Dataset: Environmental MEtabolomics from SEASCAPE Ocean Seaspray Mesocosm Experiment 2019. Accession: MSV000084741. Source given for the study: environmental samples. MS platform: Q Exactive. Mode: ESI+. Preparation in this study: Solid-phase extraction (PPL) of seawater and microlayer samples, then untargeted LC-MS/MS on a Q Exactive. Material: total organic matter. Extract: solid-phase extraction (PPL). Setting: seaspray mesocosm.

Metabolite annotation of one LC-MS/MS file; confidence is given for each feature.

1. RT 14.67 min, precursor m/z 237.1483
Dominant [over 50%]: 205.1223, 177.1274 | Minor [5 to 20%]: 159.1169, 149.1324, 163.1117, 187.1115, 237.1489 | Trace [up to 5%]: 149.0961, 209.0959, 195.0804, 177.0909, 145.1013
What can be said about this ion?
Composition C14H21O3+; not identified further. Confidence 1.00.

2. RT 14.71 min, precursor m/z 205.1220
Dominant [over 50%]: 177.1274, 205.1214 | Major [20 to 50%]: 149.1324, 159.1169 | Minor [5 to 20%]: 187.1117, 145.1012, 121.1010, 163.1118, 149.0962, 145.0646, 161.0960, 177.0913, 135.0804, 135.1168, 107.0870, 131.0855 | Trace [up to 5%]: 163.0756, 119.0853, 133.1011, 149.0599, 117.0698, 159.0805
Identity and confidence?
Composition C13H17O2+; not identified further. Confidence 1.00.

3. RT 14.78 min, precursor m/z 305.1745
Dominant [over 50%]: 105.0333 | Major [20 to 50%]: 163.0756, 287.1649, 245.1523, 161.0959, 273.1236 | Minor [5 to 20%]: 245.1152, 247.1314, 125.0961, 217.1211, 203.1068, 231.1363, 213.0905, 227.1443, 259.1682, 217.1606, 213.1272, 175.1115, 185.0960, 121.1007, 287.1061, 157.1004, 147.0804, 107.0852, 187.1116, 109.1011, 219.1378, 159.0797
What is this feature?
Composition C18H25O4+; not identified further. Confidence 1.00.

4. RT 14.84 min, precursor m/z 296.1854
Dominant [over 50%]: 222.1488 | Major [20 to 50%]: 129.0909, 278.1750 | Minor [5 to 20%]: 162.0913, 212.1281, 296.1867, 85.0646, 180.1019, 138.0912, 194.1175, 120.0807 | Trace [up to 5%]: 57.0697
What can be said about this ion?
Ion C16H26NO4+, likely [M+H]+ of C16H25NO4; structure open. Confidence 0.96.

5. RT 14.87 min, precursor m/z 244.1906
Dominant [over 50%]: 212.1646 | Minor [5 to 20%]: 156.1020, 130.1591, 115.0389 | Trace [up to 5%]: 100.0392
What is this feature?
Ion C13H26NO3+, likely [M+H]+ of C13H25NO3; structure open. Class: Fatty Acyls. Confidence 0.99.
Candidates for C13H25NO3 [M+H]+, with the chance of each: methyl 4-[bis(2-methylpropyl)amino]-4-oxobutanoate, COC(=O)CCC(=O)N(CC(C)C)CC(C)C 24%; CCCCN(CCCC)C(=O)CCC(=O)OC (in silico) 15%; other 61%

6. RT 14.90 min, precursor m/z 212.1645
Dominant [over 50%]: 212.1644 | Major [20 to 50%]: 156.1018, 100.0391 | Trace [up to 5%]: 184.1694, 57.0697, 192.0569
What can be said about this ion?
Composition C12H22NO2+; not identified further. Confidence 1.00.

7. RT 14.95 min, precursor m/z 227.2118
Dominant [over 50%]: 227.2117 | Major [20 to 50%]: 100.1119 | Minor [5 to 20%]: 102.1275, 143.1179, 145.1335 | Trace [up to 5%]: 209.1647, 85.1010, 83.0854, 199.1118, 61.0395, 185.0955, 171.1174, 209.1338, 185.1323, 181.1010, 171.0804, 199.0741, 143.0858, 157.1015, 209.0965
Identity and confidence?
Ion C13H27N2O+, likely [M+H]+ of C13H26N2O; structure open. Confidence 0.97.
Candidates for C13H26N2O [M+H]+, with the chance of each: 1-cyclohexyl-3-(3-methylpentan-2-yl)urea, CCC(C)C(C)NC(=O)NC1CCCCC1 9%; 1-cyclohexyl-3-(3,3-dimethylbutan-2-yl)urea, CC(NC(=O)NC1CCCCC1)C(C)(C)C 6%; other 85%

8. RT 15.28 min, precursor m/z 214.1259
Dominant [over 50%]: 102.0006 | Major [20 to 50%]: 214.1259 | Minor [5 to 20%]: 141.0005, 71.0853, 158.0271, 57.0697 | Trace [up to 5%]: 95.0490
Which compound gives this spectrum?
Best structure, with high confidence: Octhilinone, CCCCCCCCn1sccc1=O (C11H19NOS, [M+H]+). Class: Heteroaromatic compounds. Confidence 0.91.
Candidates for C11H19NOS [M+H]+, with the chance of each: Octhilinone, CCCCCCCCn1sccc1=O 91%; other 9%

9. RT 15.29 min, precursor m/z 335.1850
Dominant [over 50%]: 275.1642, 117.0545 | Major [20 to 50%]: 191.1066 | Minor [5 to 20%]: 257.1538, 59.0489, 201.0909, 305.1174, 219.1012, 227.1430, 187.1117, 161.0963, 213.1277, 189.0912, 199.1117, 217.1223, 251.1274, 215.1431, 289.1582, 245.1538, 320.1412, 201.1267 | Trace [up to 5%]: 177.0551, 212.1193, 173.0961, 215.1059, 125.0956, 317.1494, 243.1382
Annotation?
Composition C19H27O5+; not identified further. Confidence 0.94.

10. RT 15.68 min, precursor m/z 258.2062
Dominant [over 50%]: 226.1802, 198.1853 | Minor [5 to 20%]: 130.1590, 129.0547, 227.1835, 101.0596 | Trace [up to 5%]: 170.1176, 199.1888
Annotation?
Ion C14H28NO3+, likely [M+H]+ of C14H27NO3; structure open. Class: Fatty Acyls. Confidence 1.00.
Candidates for C14H27NO3 [M+H]+, with the chance of each: CCCCN(CCCC)C(=O)CCCC(=O)OC (in silico) 19%; other 81%

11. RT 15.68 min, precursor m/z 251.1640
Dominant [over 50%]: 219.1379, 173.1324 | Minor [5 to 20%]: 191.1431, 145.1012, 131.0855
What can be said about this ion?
Composition C15H23O3+; not identified further. Confidence 1.00.

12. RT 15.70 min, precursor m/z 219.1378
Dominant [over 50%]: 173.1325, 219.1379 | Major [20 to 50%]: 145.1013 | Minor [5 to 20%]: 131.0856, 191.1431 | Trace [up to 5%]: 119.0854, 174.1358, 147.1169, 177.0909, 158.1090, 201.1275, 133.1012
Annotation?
Composition C14H19O2+; not identified further. Confidence 1.00.

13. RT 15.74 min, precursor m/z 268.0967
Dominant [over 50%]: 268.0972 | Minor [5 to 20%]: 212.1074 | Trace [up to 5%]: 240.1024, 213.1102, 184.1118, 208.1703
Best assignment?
Composition C16H14NO3+; not identified further. Class: Coumarins and derivatives. May be an in-source fragment. Confidence 1.00.

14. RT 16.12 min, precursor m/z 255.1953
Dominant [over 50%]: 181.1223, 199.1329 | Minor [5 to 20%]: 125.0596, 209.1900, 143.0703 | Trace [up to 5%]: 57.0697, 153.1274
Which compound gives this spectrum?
Composition C15H27O3+; not identified further. Confidence 1.00.

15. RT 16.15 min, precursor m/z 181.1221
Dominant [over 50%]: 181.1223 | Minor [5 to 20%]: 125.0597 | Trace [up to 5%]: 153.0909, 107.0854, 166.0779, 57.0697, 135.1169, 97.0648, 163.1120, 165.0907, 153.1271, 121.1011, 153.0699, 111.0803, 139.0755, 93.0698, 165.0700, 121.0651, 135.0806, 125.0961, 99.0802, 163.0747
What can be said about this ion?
Composition C11H17O2+; not identified further. Confidence 1.00.

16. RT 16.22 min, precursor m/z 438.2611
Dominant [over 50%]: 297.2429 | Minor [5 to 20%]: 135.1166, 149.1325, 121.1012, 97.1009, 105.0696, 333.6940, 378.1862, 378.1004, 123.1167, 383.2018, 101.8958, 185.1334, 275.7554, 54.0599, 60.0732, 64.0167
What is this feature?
Fragments are those of a lysophosphatidylethanolamine. Mass fits LPE 15:1, C20H40NO7P, as [M+H]+.

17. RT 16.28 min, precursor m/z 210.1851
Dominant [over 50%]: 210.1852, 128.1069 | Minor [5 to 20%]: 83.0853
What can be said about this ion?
Ion C13H24NO+, likely [M+H]+ of C13H23NO; structure open. Confidence 0.97.
Candidates for C13H23NO [M+H]+, with the chance of each: N,N-dicyclohexylformamide, O=CN(C1CCCCC1)C1CCCCC1 40%; N-cyclohexylcyclohexanecarboxamide, O=C(NC1CCCCC1)C1CCCCC1 7%; other 53%

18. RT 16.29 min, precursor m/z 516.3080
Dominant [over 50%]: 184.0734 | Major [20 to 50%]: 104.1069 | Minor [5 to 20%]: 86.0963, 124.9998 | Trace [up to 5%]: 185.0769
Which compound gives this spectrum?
Level 3: LPC 18:4 | C26H46NO7P | [M+H]+.

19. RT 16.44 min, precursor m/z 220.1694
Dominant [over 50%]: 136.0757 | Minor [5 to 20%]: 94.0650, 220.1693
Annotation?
Ion C14H22NO+, likely [M+H]+ of C14H21NO; structure open. Confidence 0.98.

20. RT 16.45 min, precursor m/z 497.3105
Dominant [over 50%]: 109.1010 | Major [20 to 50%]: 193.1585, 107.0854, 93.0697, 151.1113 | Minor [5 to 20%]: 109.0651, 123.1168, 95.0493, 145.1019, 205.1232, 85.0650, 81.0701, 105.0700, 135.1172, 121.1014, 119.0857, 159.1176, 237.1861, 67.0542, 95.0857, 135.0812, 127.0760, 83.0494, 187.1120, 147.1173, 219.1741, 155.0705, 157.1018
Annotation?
Composition C27H45O8+; not identified further. Confidence 0.98.
